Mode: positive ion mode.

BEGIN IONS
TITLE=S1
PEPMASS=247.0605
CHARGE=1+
191.071 100 C11H11O3+ loss of C2O2
163.076 50 C10H11O2+ loss of C3O3
247.059 34 C13H11O5+ (precursor)
173.060 34 C11H9O2+ loss of C2H2O3
193.050 28 C10H9O4+ loss of C3H2O
145.065 27 C10H9O+
137.023 26 C7H5O3+
201.054 23 C12H9O3+ loss of CH2O2
91.055 19 C7H7+
165.019 17 C8H5O4+ loss of C5H6O
117.070 15 C9H9+
219.066 15 C12H11O4+ loss of CO
135.081 14
69.033 12 C4H5O+
229.052 12
177.054 11 C10H9O3+ loss of C3H2O2
119.085 10
55.017 9 C3H3O+
133.028 9 C8H5O2+
115.052 8 C9H7+
123.045 8 C7H7O2+
53.039 8 C4H5+
105.033 8 C7H5O+
121.064 7
149.059 7 C9H9O2+ loss of C4H2O3
79.055 6 C6H7+
127.053 6 C10H7+
43.018 5 C2H3O+
109.031 5
41.038 5 C3H5+
97.027 5 C5H5O2+
177.007 4
77.040 4 C6H5+
83.016 4
105.069 4
147.079 3
END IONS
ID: The ion is C13H11O5+. Eluted at 1.4 min.

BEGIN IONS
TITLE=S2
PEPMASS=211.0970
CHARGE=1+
43.018 100 C2H3O+
83.050 59 C5H7O+
83.013 46 C4H3O2+
67.054 40 C5H7+
79.055 25 C6H7+
65.035 14
123.081 12
93.069 12 C7H9+
55.055 10
153.056 8
77.038 8
125.062 8
53.041 7
80.026 7
97.065 6 C6H9O+
105.070 6
107.048 5 C7H7O+
167.072 4 C9H11O3+ loss of C2H4O
68.984 4
101.024 4
93.034 4
175.883 3
137.065 3
99.049 3
END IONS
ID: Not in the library, but it fragments like a known compound (Cc1c(O)c2c(oc1=O)C(C)(O)C(C)OC2) offset by -15.9949 = -O. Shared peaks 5, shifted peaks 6. Ion C11H15O4+, neutral C11H14O4. Treat the relationship as a lead only. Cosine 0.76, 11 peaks. Eluted at 1.4 min.

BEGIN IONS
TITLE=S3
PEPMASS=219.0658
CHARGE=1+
91.055 100 C7H7+
115.055 59 C9H7+
77.039 56 C6H5+
65.038 33 C5H5+
62.982 32
79.055 26 C6H7+
75.002 24
67.053 23 C5H7+
93.034 20 C6H5O+
51.023 19 C4H3+
117.070 17 C9H9+
55.017 14 C3H3O+
105.071 11 C8H9+
127.053 9 C10H7+ loss of C2H4O4
64.995 9
95.006 9
102.047 8
53.038 8 C4H5+
93.071 8
90.045 8
41.037 8 C3H5+
147.044 7 C9H7O2+ loss of C3H4O2
68.997 7 C3HO2+
134.038 7
78.047 6
184.991 6
76.997 6
116.025 6
131.050 5 C9H7O+ loss of C3H4O3
152.061 5
71.004 5
149.107 5
103.055 5 C8H7+
79.014 4
142.045 4
67.022 4
END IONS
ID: C12H11O4+; most likely C12H10O4 as [M+H]+. No structure assigned. Eluted at 1.6 min.

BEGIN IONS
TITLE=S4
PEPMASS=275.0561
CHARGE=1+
219.065 100 C12H11O4+ loss of C2O2
275.055 87 C14H11O6+ (precursor)
247.060 71 C13H11O5+ loss of CO
191.071 70 C11H11O3+ loss of C3O3
257.045 69 C14H9O5+ loss of H2O
229.048 38 C13H9O4+ loss of CH2O2
231.066 32 C13H11O4+ loss of CO2
69.034 15 C4H5O+
173.061 14 C11H9O2+
201.053 13 C12H9O3+ loss of C2H2O3
175.077 12 C11H11O2+ loss of C3O4
203.070 8 C12H11O3+ loss of C2O3
163.075 7
177.053 6 C10H9O3+ loss of C4H2O3
213.054 5 C13H9O3+ loss of CH2O3
165.018 5 C8H5O4+
157.066 5
189.018 5
193.049 4 C10H9O4+ loss of C4H2O2
149.025 4
151.040 3
115.053 3
147.082 3
185.061 3
233.046 3
207.028 2
205.049 2
55.019 2
145.064 2
END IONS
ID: Best ion formula, uncertain: C14H11O6+. Eluted at 1.5 min.

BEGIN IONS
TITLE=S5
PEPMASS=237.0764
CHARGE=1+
91.055 100 C7H7+
115.054 50 C9H7+
93.034 30 C6H5O+
77.038 25 C6H5+
117.070 23 C9H9+
127.053 19 C10H7+
79.055 19 C6H7+
105.070 16 C8H9+
65.039 15 C5H5+
107.048 13 C7H7O+
191.072 13 C11H11O3+ loss of CH2O2
148.052 12
120.058 11
43.018 10 C2H3O+
107.084 10 C8H11+
145.064 9 C10H9O+ loss of C2H4O4
105.034 9 C7H5O+
67.054 9 C5H7+
177.054 8 C10H9O3+ loss of C2H4O2
121.065 8 C8H9O+
134.035 7
93.070 6 C7H9+
53.038 6 C4H5+
55.019 6 C3H3O+
192.033 6
124.966 6
102.047 5
219.069 5
68.998 5 C3HO2+
119.049 5 C8H7O+
116.059 5
176.044 5
136.931 5
103.055 5 C8H7+
173.061 5 C11H9O2+ loss of CH2O2 + H2O
95.049 4 C6H7O+
END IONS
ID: C12H13O5+; most likely C12H12O5 as [M+H]+. No structure assigned. Eluted at 1.6 min.

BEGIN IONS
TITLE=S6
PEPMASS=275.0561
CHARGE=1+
219.065 100 C12H11O4+ loss of C2O2
275.055 69 C14H11O6+ (precursor)
247.061 48 C13H11O5+ loss of CO
191.071 42 C11H11O3+ loss of C3O3
257.045 39 C14H9O5+ loss of H2O
231.066 24 C13H11O4+ loss of CO2
229.048 21 C13H9O4+ loss of CH2O2
177.054 16 C10H9O3+ loss of C4H2O3
201.055 14 C12H9O3+ loss of C2H2O3
91.055 10 C7H7+
192.939 10
173.062 10
129.069 9 C10H9+
121.064 8
135.042 6 C8H7O2+
244.017 5
69.033 5 C4H5O+
249.002 5
201.957 4
203.074 4
END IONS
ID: Best ion formula, uncertain: C14H11O6+. Eluted at 1.6 min.
Ranked candidates for C14H10O6 [M+H]+: 3,4,8,9-tetrahydroxy-1-methylbenzo[c]chromen-6-one, Cc1cc(O)c(O)c2oc(=O)c3cc(O)c(O)cc3c12: 0.06; 3,4,9,10-tetrahydroxy-8-methylbenzo[c]chromen-6-one, Cc1cc2c(=O)oc3c(O)c(O)ccc3c2c(O)c1O: 0.04; 1,2,3-trihydroxy-6-methoxyxanthen-9-one, COc1ccc2c(=O)c3c(O)c(O)c(O)cc3oc2c1: 0.04; other: 0.86

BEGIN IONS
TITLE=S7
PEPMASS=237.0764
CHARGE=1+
91.055 100 C7H7+
115.055 52 C9H7+
77.039 46 C6H5+
93.034 40 C6H5O+
117.070 25 C9H9+
79.055 25 C6H7+
127.053 24 C10H7+
148.052 23
105.069 22 C8H9+
93.071 21 C7H9+
191.071 20 C11H11O3+ loss of CH2O2
43.018 15
147.044 11 C9H7O2+ loss of C3H6O3
68.998 10 C3HO2+
65.039 10 C5H5+
120.058 10
116.062 9
121.064 9 C8H9O+
67.054 9 C5H7+
133.065 8 C9H9O+
103.054 8 C8H7+
189.055 8
107.050 7 C7H7O+
135.081 7 C9H11O+
177.054 6
155.050 6 C11H7O+ loss of CH6O4
102.047 6
91.018 6
173.061 5
131.050 5 C9H7O+
55.017 5
145.064 5 C10H9O+ loss of C2H4O4
135.044 5 C8H7O2+
201.054 4
105.033 4 C7H5O+
130.043 4
END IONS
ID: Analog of Citrinin (CC1=c2c(C)c(O)c(C(=O)O)c(O)c2=COC1C); mass difference -14.0157, -CH2. (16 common, 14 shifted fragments) Likely C12H12O5, observed as [M+H]+. The link is tentative. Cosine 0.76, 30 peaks. Eluted at 1.6 min.

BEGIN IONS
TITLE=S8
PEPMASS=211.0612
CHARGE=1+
211.061 100 C10H11O5+ (precursor)
165.054 21 C9H9O3+ loss of CH2O2
193.050 16 C10H9O4+ loss of H2O
91.055 7 C7H7+
128.958 5
137.060 4 C8H9O2+ loss of C2H2O3
183.065 3 C9H11O4+ loss of CO
161.025 3
93.071 3 C7H9+
79.052 3
163.039 3 C9H7O3+ loss of CH4O2
101.009 2
109.064 2 C7H9O+
77.037 2 C6H5+
125.063 1
105.036 1
65.037 1 C5H5+
133.052 1
113.026 1
END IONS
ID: C10H11O5+; most likely C10H10O5 as [M+H]+. No structure assigned. Eluted at 1.6 min.

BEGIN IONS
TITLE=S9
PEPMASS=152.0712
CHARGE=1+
52.031 100
80.050 73 C5H6N+ loss of C3H4O2
93.058 35
77.040 32 C6H5+ loss of C2H5NO2
65.040 26 C5H5+ loss of C3H5NO2
41.038 20 C3H5+
108.044 19 C6H6NO+ loss of C2H4O
53.038 17 C4H5+ loss of C4H5NO2
79.043 15
79.018 15 C5H3O+ loss of C3H7NO
54.045 14
63.024 11 C5H3+ loss of C3H7NO2
42.011 9
78.035 9 C5H4N+ loss of C3H6O2
68.051 8 C4H6N+ loss of C4H4O2
81.034 8 C5H5O+ loss of C3H5NO
81.059 7
82.042 7
55.018 6 C3H3O+ loss of C5H7NO
56.965 4
53.028 4
67.037 4
68.995 3
END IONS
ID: C8H10NO2+; most likely C8H9NO2 as [M+H]+. No structure assigned. Eluted at 1.1 min.
Ranked candidates for C8H9NO2 [M+H]+: N-(4-methoxyphenyl)formamide, COc1ccc(NC=O)cc1: 0.28; 2-amino-5-methoxybenzaldehyde, COc1ccc(N)c(C=O)c1: 0.05; other: 0.67

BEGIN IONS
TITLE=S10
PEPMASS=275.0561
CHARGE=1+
219.066 100 C12H11O4+ loss of C2O2
275.056 81 C14H11O6+ (precursor)
247.060 68 C13H11O5+ loss of CO
257.045 60 C14H9O5+ loss of H2O
191.071 51 C11H11O3+ loss of C3O3
229.050 32 C13H9O4+ loss of CH2O2
231.066 30 C13H11O4+ loss of CO2
201.055 16 C12H9O3+ loss of C2H2O3
69.033 13 C4H5O+
203.071 10 C12H11O3+ loss of C2O3
173.060 8 C11H9O2+
213.054 6 C13H9O3+ loss of CH2O3
189.018 6
175.076 5 C11H11O2+ loss of C3O4
163.075 5
177.054 3
193.050 3
129.071 2
119.086 2
147.081 2
157.066 2
END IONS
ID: C14H11O6+; most likely C14H10O6 as [M+H]+. No structure assigned. Eluted at 1.4 min.
Ranked candidates for C14H10O6 [M+H]+: 3,4,8,9-tetrahydroxy-1-methylbenzo[c]chromen-6-one, Cc1cc(O)c(O)c2oc(=O)c3cc(O)c(O)cc3c12: 0.06; 3,4,9,10-tetrahydroxy-8-methylbenzo[c]chromen-6-one, Cc1cc2c(=O)oc3c(O)c(O)ccc3c2c(O)c1O: 0.04; 1,2,3-trihydroxy-6-methoxyxanthen-9-one, COc1ccc2c(=O)c3c(O)c(O)c(O)cc3oc2c1: 0.04; other: 0.86

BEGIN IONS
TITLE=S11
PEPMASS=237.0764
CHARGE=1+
91.055 100 C7H7+
115.055 59 C9H7+
93.034 33 C6H5O+
43.018 24 C2H3O+
77.039 24 C6H5+
79.054 23 C6H7+
117.070 23 C9H9+
106.954 18
93.071 16 C7H9+
120.058 15
127.057 15
68.998 15 C3HO2+
191.070 11 C11H11O3+ loss of CH2O2
105.033 11 C7H5O+
148.052 11
105.069 11 C8H9+
117.036 11
124.963 10
203.034 10 C11H7O4+ loss of CH6O
65.038 10 C5H5+
177.054 9 C10H9O3+ loss of C2H4O2
155.050 9 C11H7O+ loss of CH6O4
121.064 9 C8H9O+
55.018 8 C3H3O+
173.059 7 C11H9O2+ loss of CH2O2 + H2O
119.049 6 C8H7O+
109.066 6 C7H9O+
103.055 6 C8H7+
149.062 6
145.064 5 C10H9O+ loss of C2H4O4
134.035 5
131.050 5 C9H7O+
135.045 4 C8H7O2+
132.061 4
135.081 4 C9H11O+
53.037 4 C4H5+
END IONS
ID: C12H13O5+; most likely C12H12O5 as [M+H]+. No structure assigned. Eluted at 1.6 min.

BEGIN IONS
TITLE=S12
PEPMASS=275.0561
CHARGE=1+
219.065 100 C12H11O4+ loss of C2O2
247.060 91 C13H11O5+ loss of CO
275.055 89 C14H11O6+ (precursor)
257.045 52 C14H9O5+ loss of H2O
231.067 45 C13H11O4+ loss of CO2
191.071 38 C11H11O3+ loss of C3O3
201.055 29 C12H9O3+ loss of C2H2O3
69.033 27 C4H5O+
229.051 25 C13H9O4+ loss of CH2O2
177.054 21 C10H9O3+ loss of C4H2O3
175.075 16 C11H11O2+ loss of C3O4
145.064 12 C10H9O+
65.037 11 C5H5+
213.054 11 C13H9O3+ loss of CH2O3
173.063 10
97.028 9 C5H5O2+
189.018 9
129.072 9
119.087 8
55.017 8 C3H3O+
230.059 8
203.072 7 C12H11O3+ loss of C2O3
193.045 7
157.002 6
135.081 5
266.033 4
115.056 4
185.062 3
255.089 2
END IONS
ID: Best ion formula, uncertain: C14H11O6+. Eluted at 1.5 min.

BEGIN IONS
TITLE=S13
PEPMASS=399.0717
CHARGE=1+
381.061 100 C20H13O8+ loss of H2O
315.051 38 C16H11O7+ loss of C4H4O2
353.066 34 C19H13O7+ loss of CH2O2
357.059 33 C18H13O8+ loss of C2H2O
287.054 31 C15H11O6+
329.063 26 C17H13O7+ loss of C3H2O2
399.074 19 C20H15O9+ (precursor)
371.075 17 C19H15O8+ loss of CO
341.026 13 C17H9O8+ loss of C3H6O
301.073 11 C16H13O6+ loss of C4H2O3
343.083 8 C18H15O7+ loss of C2O2
219.033 7
356.022 6
151.036 6
120.066 6
269.045 5 C15H9O5+
281.077 5 C17H13O4+
301.040 5
93.977 4
381.017 4
367.027 4
337.069 3
364.053 2
END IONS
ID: C20H15O9+; most likely C20H14O9 as [M+H]+. No structure assigned. Eluted at 1.6 min.

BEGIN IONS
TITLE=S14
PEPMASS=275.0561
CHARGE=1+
219.065 100 C12H11O4+ loss of C2O2
247.060 67 C13H11O5+ loss of CO
275.055 64 C14H11O6+ (precursor)
257.045 50 C14H9O5+ loss of H2O
191.071 47 C11H11O3+ loss of C3O3
231.066 32 C13H11O4+ loss of CO2
229.050 28 C13H9O4+ loss of CH2O2
201.055 14 C12H9O3+ loss of C2H2O3
69.034 12 C4H5O+
203.070 10 C12H11O3+ loss of C2O3
173.061 8 C11H9O2+
175.075 6 C11H11O2+ loss of C3O4
163.075 5
189.018 5
213.054 4
193.050 3
177.055 3
185.061 3
119.086 2
147.081 2
165.019 2
157.065 2
END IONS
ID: Best ion formula, uncertain: C14H11O6+. Eluted at 1.5 min.

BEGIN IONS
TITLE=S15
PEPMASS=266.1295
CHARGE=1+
130.065 100 C9H8N+
150.080 44
149.071 42 C8H9N2O+
81.044 22 C4H5N2+
169.075 19 C11H9N2+ loss of C5H7NO
94.065 19 C6H8N+
121.075 18 C7H9N2+
197.070 17 C12H9N2O+ loss of C4H7N
142.066 16 C10H8N+
54.034 16 C3H4N+
79.055 15 C6H7+
127.053 12 C10H7+
95.072 12
137.073 11
106.066 9 C7H8N+
68.051 8 C4H6N+
77.037 7 C6H5+
109.038 7 C5H5N2O+
131.062 7 C8H7N2+
78.035 7 C5H4N+
103.055 7 C8H7+
122.058 7 C7H8NO+
80.051 6
195.090 6 C13H11N2+ loss of C3H5NO
182.081 6
154.066 6 C11H8N+
155.061 6 C10H7N2+
168.069 6
107.079 5
55.040 5
115.055 4
65.039 3
94.029 3
152.052 3
117.062 3
183.091 3
END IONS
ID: C16H16N3O+; most likely C16H15N3O as [M+H]+. No structure assigned. Eluted at 1.2 min.

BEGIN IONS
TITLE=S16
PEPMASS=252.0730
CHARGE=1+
57.045 100 C2H5N2+
137.046 46 C5H5N4O+
92.024 29 C4H2N3+
163.048 28
82.039 26 C3H4N3+
58.028 24 C2H4NO+
82.029 16 C4H4NO+
106.038 15 C5H4N3+
81.043 14 C4H5N2+
83.025 14 C3H3N2O+
56.036 13
162.039 9 C6H4N5O+ loss of C3H6O3
121.026 9 C2H5N2O4+
79.027 8 C4H3N2+
67.056 8
107.028 6
69.043 5 C3H5N2+
134.034 5 C6H4N3O+
94.040 5 C4H4N3+
93.008 5 C4HN2O+
43.029 4
145.035 3
56.011 3
83.048 3
123.068 3
68.966 3
149.048 2
END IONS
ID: C9H10N5O4+; most likely C9H9N5O4 as [M+H]+. No structure assigned. Eluted at 1.1 min.

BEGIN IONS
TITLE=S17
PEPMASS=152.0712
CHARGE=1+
93.058 100
109.052 91
95.049 45 C6H7O+ loss of C2H3NO
81.057 42
122.059 41 C7H8NO+ loss of CH2O
65.038 39 C5H5+ loss of C3H5NO2
52.031 33
77.038 32 C6H5+ loss of C2H5NO2
108.047 28
92.050 27 C6H6N+ loss of C2H4O2
41.976 17
79.043 16
90.035 16 C6H4N+ loss of C2H6O2
107.040 12
63.024 10 C5H3+ loss of C3H7NO2
55.947 10
53.038 10 C4H5+ loss of C4H5NO2
68.986 5
END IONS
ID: The ion is C8H10NO2+. Likely class: Benzene and substituted derivatives. Eluted at 1.1 min.

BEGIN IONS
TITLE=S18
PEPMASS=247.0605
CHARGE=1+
219.066 100 C12H11O4+ loss of CO
191.071 99 C11H11O3+ loss of C2O2
247.060 84 C13H11O5+ (precursor)
229.049 27 C13H9O4+ loss of H2O
163.075 26 C10H11O2+ loss of C3O3
165.019 12 C8H5O4+ loss of C5H6O
173.062 9
117.070 8 C9H9+
201.055 7 C12H9O3+ loss of CH2O2
135.081 7
203.069 6 C12H11O3+ loss of CO2
91.055 5 C7H7+
193.050 5 C10H9O4+ loss of C3H2O
147.080 4 C10H11O+ loss of C3O4
176.108 4
83.050 4
129.068 3
175.077 3
149.059 2
END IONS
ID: The ion is C13H11O5+. Eluted at 1.4 min.

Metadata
Organism: Penicillium manginii
Acquired on: 6545 Q-TOF LC/MS
Study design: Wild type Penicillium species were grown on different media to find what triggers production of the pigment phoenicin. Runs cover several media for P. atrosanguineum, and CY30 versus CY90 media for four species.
Sample: medium: CY90; time: 11 days; strain: 31230; extract: diluted in acetonitrile; genotype: wild type
Data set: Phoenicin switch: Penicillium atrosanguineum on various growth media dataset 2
